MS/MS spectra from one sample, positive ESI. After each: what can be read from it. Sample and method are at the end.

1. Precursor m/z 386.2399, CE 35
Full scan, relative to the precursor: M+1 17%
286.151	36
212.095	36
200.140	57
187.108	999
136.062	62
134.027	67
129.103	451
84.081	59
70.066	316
C17H32N5O5+; most likely C17H31N5O5 as [M+H]+. No structure assigned. Elutes at 502 s.
Chance of each structure for C17H31N5O5 [M+H]+: CC(NC(=O)C1CCCN1C(=O)C(C)NC(=O)C(N)CCCCN)C(=O)O (in silico): 14%; CC(N)C(=O)NC(CCCCN)C(=O)N1CCCC1C(=O)NC(C)C(=O)O (in silico): 3%; other: 83%

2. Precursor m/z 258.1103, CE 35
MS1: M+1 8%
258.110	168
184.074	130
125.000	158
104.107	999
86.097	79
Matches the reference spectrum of Glycero-3-phosphocholine. Formula C8H20NO6P, ion [M+H]+, structure C[N+](C)(C)CCOP(=O)([O-])OCC(O)CO. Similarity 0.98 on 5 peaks. Elutes at 503 s.

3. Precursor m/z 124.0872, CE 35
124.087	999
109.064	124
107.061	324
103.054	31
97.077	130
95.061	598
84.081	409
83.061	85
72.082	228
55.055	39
Fragment formulas: 107.061 C6H7N2+, 95.061 C5H7N2+, 84.081 C5H10N+. Composition C6H10N3+; not identified further. Possibly formed in the source. Elutes at 507 s.

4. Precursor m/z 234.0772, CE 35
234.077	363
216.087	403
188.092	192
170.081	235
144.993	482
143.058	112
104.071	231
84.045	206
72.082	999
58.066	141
Composition C7H17NNaO4S+; not identified further. Another ion of the same compound would help confirm this. Elutes at 507 s.

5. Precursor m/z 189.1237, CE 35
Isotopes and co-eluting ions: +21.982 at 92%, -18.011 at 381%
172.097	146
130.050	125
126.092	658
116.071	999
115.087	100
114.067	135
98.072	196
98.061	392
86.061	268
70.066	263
Composition C8H17N2O3+; not identified further. Possibly formed in the source. Elutes at 507 s.

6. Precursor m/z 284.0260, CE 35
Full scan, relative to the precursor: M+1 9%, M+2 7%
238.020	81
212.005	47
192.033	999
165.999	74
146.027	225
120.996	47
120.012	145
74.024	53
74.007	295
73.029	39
C8H14NO6S2+; most likely C8H13NO6S2 as [M+H]+. No structure assigned. Likely class: Carboxylic acids and derivatives. Elutes at 511 s.
Chance of each structure for C8H13NO6S2 [M+H]+: CC(O)C(=O)NC(CSSCC(=O)O)C(=O)O (in silico): 12%; other: 88%

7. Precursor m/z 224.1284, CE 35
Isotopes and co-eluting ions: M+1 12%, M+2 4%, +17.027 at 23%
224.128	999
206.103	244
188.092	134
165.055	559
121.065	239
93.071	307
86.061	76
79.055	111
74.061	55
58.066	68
Composition C12H18NO3+; not identified further. Elutes at 511 s.

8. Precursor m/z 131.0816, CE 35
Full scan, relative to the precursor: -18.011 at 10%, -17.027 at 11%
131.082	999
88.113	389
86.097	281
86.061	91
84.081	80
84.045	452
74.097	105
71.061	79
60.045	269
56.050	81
Composition C5H11N2O2+; not identified further. Elutes at 515 s.

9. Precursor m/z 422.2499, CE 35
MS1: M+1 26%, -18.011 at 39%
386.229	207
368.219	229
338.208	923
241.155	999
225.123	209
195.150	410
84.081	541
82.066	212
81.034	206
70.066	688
Assigned ions: 241.155 C12H21N2O3+, 70.066 C4H8N+. C18H36N3O8+; most likely C18H35N3O8 as [M+H]+. No structure assigned. Elutes at 517 s.

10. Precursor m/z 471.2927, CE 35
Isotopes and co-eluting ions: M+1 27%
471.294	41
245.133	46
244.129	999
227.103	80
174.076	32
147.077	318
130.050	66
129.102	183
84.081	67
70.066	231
Composition C21H39N6O6+; not identified further. Elutes at 517 s.

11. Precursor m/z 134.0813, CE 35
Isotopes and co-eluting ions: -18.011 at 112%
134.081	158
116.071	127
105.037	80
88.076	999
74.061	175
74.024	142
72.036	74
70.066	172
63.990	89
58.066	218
C5H12NO3+; most likely C5H11NO3 as [M+H]+. No structure assigned. Elutes at 518 s.

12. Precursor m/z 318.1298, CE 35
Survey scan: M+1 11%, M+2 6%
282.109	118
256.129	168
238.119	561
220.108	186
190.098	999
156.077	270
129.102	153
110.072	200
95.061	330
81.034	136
Peaks explained: 238.119 C11H16N3O3+, 190.098 C10H12N3O+. C12H20N3O7+; most likely C12H19N3O7 as [M+H]+. No structure assigned. Likely class: Carboxylic acids and derivatives. Elutes at 519 s.
Chance of each structure for C12H19N3O7 [M+H]+: <small>D</small>-Fructose-<small>L</small>-histidine, O=C(O)C(Cc1cnc[nH]1)NCC(=O)C(O)C(O)C(O)CO: 20%; N-(1-Deoxy-1-fructosyl)histidine, O=C(O)C(Cc1c[nH]cn1)NCC1(O)OC(CO)C(O)C1O: 12%; O=C(O)C(Cc1cnc[nH]1)NCC1(O)OCC(O)C(O)C1O: 5%; other: 63%

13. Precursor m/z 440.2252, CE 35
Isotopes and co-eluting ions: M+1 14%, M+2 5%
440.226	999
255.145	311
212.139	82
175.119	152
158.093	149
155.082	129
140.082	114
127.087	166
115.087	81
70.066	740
Peaks explained: 255.145 C11H19N4O3+, 127.087 C6H11N2O+, 70.066 C4H8N+. C18H30N7O6+; most likely C18H29N7O6 as [M+H]+. No structure assigned. Elutes at 519 s.
Chance of each structure for C18H29N7O6 [M+H]+: N=C(N)NCCCC(NC(=O)C1CCCN1C(=O)CNC(=O)C1CCC(=O)N1)C(=O)O (in silico): 11%; other: 89%

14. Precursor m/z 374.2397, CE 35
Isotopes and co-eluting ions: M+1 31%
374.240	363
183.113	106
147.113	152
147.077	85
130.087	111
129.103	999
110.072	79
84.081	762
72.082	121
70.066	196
Peaks explained: 129.103 C6H13N2O+, 84.081 C5H10N+, 70.066 C4H8N+. C16H32N5O5+; most likely C16H31N5O5 as [M+H]+. No structure assigned. Elutes at 520 s.

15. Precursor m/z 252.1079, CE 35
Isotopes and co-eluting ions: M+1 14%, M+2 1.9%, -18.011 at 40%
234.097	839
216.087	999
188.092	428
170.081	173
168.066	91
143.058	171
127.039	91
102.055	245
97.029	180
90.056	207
C9H18NO7+; most likely C9H17NO7 as [M+H]+. No structure assigned. Elutes at 522 s.
Chance of each structure for C9H17NO7 [M+H]+: N-(1-Deoxy-1-fructosyl)alanine, CC(NCC1(O)OC(CO)C(O)C1O)C(=O)O: 17%; N-(1-deoxy-fructopyranos-1-yl)-alanine betaine, CC(NCC1(O)OCC(O)C(O)C1O)C(=O)O: 11%; CC(NCC(=O)C(O)C(O)C(O)CO)C(=O)O: 6%; CC(NC(C=O)C(O)C(O)C(O)CO)C(=O)O: 4%; CC(NC1(CO)OCC(O)C(O)C1O)C(=O)O: 4%; other: 58%

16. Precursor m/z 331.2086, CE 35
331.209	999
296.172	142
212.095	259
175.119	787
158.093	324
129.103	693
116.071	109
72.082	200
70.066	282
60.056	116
Fragments: 175.119 C6H15N4O2+, 158.093 C6H12N3O2+, 129.103 C6H13N2O+, 116.071 C5H10NO2+, 72.082 C4H10N+, 70.066 C4H8N+. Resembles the [M+H]+ spectrum of Valylarginine (CC(C)C(N)C(=O)NC(CCCN=C(N)N)C(=O)O, m/z 274.1874); the precursor differs by +C2H3NO. Likely C13H26N6O4, observed as [M+H]+. Treat the relationship as a lead only. Elutes at 522 s.

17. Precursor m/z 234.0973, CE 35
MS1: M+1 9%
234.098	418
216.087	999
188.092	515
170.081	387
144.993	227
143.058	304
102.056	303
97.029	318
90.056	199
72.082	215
Composition C9H16NO6+; not identified further. Likely class: Carboxylic acids and derivatives. Elutes at 523 s.

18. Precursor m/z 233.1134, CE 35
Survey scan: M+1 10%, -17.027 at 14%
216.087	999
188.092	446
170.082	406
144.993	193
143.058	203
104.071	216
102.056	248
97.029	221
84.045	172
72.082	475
Main product ions: 216.087 C9H14NO5+, 188.092 C8H14NO4+, 170.082 C8H12NO3+, 102.056 C4H8NO2+, 97.029 C5H5O2+, 72.082 C4H10N+. Composition C9H17N2O5+; not identified further. Elutes at 524 s.

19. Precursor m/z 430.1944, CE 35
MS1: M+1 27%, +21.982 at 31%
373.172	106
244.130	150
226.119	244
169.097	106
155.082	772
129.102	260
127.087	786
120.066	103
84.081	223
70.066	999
Fragment formulas: 155.082 C7H11N2O2+, 127.087 C6H11N2O+, 70.066 C4H8N+. C17H28N5O8+; most likely C17H27N5O8 as [M+H]+. No structure assigned. Likely class: Polypeptides. Elutes at 524 s.
Chance of each structure for C17H27N5O8 [M+H]+: CC(NC(=O)C1CCCN1C(=O)CN)C(=O)NCC(=O)NC(CCC(=O)O)C(=O)O (in silico): 22%; other: 78%

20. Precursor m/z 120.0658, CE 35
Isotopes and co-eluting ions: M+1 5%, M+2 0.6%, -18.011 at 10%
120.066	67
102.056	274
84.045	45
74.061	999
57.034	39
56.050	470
Fragment formulas: 102.056 C4H8NO2+, 74.061 C3H8NO+, 56.050 C3H6N+. Composition C4H10NO3+; not identified further. Elutes at 528 s.

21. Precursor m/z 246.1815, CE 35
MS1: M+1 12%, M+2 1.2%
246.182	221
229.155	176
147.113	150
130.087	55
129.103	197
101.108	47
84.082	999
Fragments: 229.155 C11H21N2O3+, 147.113 C6H15N2O2+, 129.103 C6H13N2O+, 84.082 C5H10N+. C11H24N3O3+; most likely C11H23N3O3 as [M+H]+. No structure assigned. Elutes at 528 s.
Chance of each structure for C11H23N3O3 [M+H]+: Lysylvaline, CC(C)C(NC(=O)C(N)CCCCN)C(=O)O: 30%; Valyllysine, CC(C)C(N)C(=O)NC(CCCCN)C(=O)O: 5%; other: 65%

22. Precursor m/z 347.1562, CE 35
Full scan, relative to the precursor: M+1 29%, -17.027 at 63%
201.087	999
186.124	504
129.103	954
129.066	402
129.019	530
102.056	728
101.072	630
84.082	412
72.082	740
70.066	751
C13H23N4O7+; most likely C13H22N4O7 as [M+H]+. No structure assigned. Elutes at 528 s.

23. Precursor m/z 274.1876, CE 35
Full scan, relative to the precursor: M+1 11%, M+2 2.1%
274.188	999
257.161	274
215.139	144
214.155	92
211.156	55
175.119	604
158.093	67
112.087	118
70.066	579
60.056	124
Composition C11H24N5O3+; not identified further. Elutes at 530 s.

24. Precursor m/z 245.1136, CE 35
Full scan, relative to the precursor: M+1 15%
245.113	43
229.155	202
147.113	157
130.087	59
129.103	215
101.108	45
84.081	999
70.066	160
C10H17N2O5+; most likely C10H16N2O5 as [M+H]+. No structure assigned. Elutes at 530 s.
Chance of each structure for C10H16N2O5 [M+H]+: Prolylglutamic acid, O=C(O)CCC(NC(=O)C1CCCN1)C(=O)O: 6%; 6-amino-2-[[(Z)-3-carboxyprop-2-enoyl]amino]hexanoic acid, NCCCCC(NC(=O)C=CC(=O)O)C(=O)O: 4%; other: 90%

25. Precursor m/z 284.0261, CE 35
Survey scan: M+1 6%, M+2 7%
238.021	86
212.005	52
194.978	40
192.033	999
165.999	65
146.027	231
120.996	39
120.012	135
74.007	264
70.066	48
Fragments: 192.033 C6H10NO4S+, 146.027 C5H8NO2S+, 74.007 C2H4NS+. C8H14NO6S2+; most likely C8H13NO6S2 as [M+H]+. No structure assigned. Elutes at 531 s.
Chance of each structure for C8H13NO6S2 [M+H]+: CC(O)C(=O)NC(CSSCC(=O)O)C(=O)O (in silico): 12%; other: 88%

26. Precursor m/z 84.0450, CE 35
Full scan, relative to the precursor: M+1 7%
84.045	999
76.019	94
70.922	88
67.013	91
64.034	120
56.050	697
Unknown. Elutes at 531 s.

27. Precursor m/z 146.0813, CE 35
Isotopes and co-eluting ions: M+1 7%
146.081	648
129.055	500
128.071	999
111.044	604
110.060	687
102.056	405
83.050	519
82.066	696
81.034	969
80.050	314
Fragment formulas: 128.071 C6H10NO2+, 111.044 C6H7O2+, 110.060 C6H8NO+, 83.050 C5H7O+, 82.066 C5H8N+, 81.034 C5H5O+. Composition C6H12NO3+; not identified further. Elutes at 536 s.

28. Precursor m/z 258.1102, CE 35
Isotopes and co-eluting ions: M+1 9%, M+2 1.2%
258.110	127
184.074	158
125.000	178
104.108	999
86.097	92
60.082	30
Neutral losses: C3H6O2 (methyl acetate or propionic acid) to 184.074. Diagnostic: 184.074 phosphocholine head group, 104.108 choline. Glycero-3-phosphocholine, C8H20NO6P, [M+H]+, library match (level 2). SMILES C[N+](C)(C)CCOP(=O)([O-])OCC(O)CO. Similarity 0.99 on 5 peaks. Elutes at 538 s.

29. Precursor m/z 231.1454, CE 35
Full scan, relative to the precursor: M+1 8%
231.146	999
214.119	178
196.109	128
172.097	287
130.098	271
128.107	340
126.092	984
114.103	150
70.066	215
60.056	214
Main product ions: 128.107 C7H14NO+, 126.092 C7H12NO+. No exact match. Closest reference: Octopine, CC(NC(CCCN=C(N)N)C(=O)O)C(=O)O ([M+H]+ 247.1401), shifted by -15.9949 (-O). That gives C9H18N4O3 ([M+H]+). Likely change: one oxygen fewer (a deoxy form). The scaffold is a hypothesis. Elutes at 539 s.

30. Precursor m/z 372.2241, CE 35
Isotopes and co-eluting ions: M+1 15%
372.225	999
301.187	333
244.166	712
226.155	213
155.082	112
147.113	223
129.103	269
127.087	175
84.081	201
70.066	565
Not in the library, but it fragments like alanylprolyllysine (CC(N)C(=O)N1CCCC1C(=O)NC(CCCCN)C(=O)O) offset by +57.0215 = +C2H3NO. Ion C16H30N5O5+, neutral C16H29N5O5. The formula is firmer than the structure. Elutes at 543 s.

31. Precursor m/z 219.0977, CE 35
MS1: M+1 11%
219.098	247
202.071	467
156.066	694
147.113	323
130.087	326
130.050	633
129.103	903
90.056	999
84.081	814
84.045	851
C8H15N2O5+; most likely C8H14N2O5 as [M+H]+. No structure assigned. Elutes at 544 s.
Chance of each structure for C8H14N2O5 [M+H]+: CC(NC(=O)CCC(N)C(=O)O)C(=O)O: 11%; other: 89%

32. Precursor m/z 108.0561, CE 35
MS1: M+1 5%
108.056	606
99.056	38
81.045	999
C5H6N3+; most likely C5H5N3 as [M+H]+. No structure assigned. Elutes at 545 s.
Chance of each structure for C5H5N3 [M+H]+: 2-(1H-imidazol-5-yl)acetonitrile, N#CCc1cnc[nH]1: 12%; 2-(1H-pyrazol-5-yl)acetonitrile, N#CCc1ccn[nH]1: 5%; other: 83%

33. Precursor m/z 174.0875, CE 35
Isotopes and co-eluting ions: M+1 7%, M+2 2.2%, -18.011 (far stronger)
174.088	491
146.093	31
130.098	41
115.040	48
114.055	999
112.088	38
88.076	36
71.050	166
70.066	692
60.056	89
C6H12N3O3+; most likely C6H11N3O3 as [M+H]+. No structure assigned. Likely class: Carboxylic acids and derivatives. Elutes at 547 s.
Chance of each structure for C6H11N3O3 [M+H]+: 2-oxoarginine, N=C(N)NCCCC(=O)C(=O)O: 54%; other: 46%

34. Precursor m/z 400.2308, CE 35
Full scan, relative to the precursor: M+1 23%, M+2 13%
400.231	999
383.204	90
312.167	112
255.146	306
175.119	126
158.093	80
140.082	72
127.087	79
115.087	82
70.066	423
C16H30N7O5+; most likely C16H29N7O5 as [M+H]+. No structure assigned. Likely class: Polypeptides. Elutes at 547 s.

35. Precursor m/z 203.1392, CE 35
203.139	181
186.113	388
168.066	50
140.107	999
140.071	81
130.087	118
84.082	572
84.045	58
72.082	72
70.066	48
Main product ions: 186.113 C9H16NO3+, 140.107 C8H14NO+, 140.071 C7H10NO2+, 130.087 C6H12NO2+, 84.082 C5H10N+, 72.082 C4H10N+. C9H19N2O3+; most likely C9H18N2O3 as [M+H]+. No structure assigned. Elutes at 547 s.
Chance of each structure for C9H18N2O3 [M+H]+: N6-Propionyl-lysine, CCC(=O)NCCCCC(N)C(=O)O: 13%; 6-amino-2-(propanoylamino)hexanoic acid, CCC(=O)NC(CCCCN)C(=O)O (in silico): 4%; other: 83%

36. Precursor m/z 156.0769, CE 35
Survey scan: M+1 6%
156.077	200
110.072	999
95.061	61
Composition C6H10N3O2+; not identified further. Elutes at 548 s.

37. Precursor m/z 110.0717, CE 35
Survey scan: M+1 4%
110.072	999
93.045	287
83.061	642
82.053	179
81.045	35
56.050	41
Composition C5H8N3+; not identified further. Possibly formed in the source. Elutes at 550 s.

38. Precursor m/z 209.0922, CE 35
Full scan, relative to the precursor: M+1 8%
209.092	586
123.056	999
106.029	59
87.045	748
Composition C10H13N2O3+; not identified further. Elutes at 552 s.

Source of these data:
Sample origin: Bacteroides thetaiotaomicron
Mass spectrometer: Thermo Q-Exactive HF
Sample metadata: material: microbial cells; method: HILIC-HRMS; treatment: 13C-labelled inulin tracer; time: 24 h; strain: ATCC 29148; sample source: Bacteroides thetaiotaomicron cells
Title: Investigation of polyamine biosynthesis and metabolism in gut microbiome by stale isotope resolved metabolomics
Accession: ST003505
